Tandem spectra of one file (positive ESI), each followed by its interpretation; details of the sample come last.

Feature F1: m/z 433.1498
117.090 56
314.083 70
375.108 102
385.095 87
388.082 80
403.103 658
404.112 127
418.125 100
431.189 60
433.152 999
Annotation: C22H25O9+; most likely C22H24O9 as [M+H]+. No structure assigned. Likely class: Flavonoids. It comes off at 4.9 min.
Structure candidates for C22H24O9 [M+H]+, most likely first: Agecorynin C, COc1cc(OC)c(-c2cc(=O)c3c(OC)c(OC)c(OC)c(OC)c3o2)cc1OC: 0.11; COc1cc(-c2oc3c(OC)c(OC)cc(OC)c3c(=O)c2OC)cc(OC)c1OC: 0.06; none of these: 0.83
Peak assignments: 433.152 C22H25O9+ (precursor); 403.103 C20H19O9+; 375.108 C19H19O8+; 117.090 C6H13O2+

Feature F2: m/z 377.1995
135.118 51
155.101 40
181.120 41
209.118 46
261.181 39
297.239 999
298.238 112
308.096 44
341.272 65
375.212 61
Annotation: C16H34NaO6S+; most likely C16H34O6S as [M+Na]+. No structure assigned. It comes off at 5.9 min.
Structure candidates for C16H34O6S [M+Na]+, most likely first: 2-(2-dodecoxyethoxy)ethyl hydrogen sulfate, CCCCCCCCCCCCOCCOCCOS(=O)(=O)O: 0.46; none of these: 0.54
Peak assignments: 297.239 C16H34NaO3+; 181.120 C9H18NaO2+

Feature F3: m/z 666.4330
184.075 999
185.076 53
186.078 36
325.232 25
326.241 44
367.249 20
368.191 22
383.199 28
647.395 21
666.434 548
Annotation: Ion formula C33H65NO10P+; adduct and structure open. Likely class: Glycerophospholipids. It comes off at 6.4 min.
Peak assignments: 666.434 C33H65NO10P+ (precursor); 184.075 C12H10NO+

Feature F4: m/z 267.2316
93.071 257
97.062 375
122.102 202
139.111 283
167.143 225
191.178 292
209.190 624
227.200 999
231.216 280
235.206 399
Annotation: Ion formula C17H31O2+; adduct and structure open. It comes off at 6.5 min.
Peak assignments: 235.206 C16H27O+; 227.200 C14H27O2+; 209.190 C14H25O+; 191.178 C14H23+; 167.143 C11H19O+; 139.111 C9H15O+

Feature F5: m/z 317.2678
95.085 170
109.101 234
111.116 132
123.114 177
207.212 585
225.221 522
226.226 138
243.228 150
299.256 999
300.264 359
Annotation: Ion formula C18H37O4+; adduct and structure open. Likely class: Glycerolipids. It comes off at 6.8 min.
Peak assignments: 299.256 C18H35O3+; 225.221 C15H29O+; 207.212 C15H27+; 111.116 C8H15+; 109.101 C8H13+; 95.085 C7H11+

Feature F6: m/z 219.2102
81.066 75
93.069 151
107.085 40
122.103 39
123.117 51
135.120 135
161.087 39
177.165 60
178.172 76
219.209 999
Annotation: Ion formula C16H27+; adduct and structure open. Possibly formed in the source. It comes off at 7.3 min.
Peak assignments: 219.209 C16H27+ (precursor); 177.165 C13H21+; 123.117 C9H15+; 107.085 C8H11+; 93.069 C7H9+

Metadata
Organism or sample type: Homo sapiens
Mass spectrometer: maXis
Preparation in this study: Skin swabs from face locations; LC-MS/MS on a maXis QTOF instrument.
This injection: time: day 14, 88 hours after use; material: facial skin swab; treatment: Colgate facial cleanser
Project: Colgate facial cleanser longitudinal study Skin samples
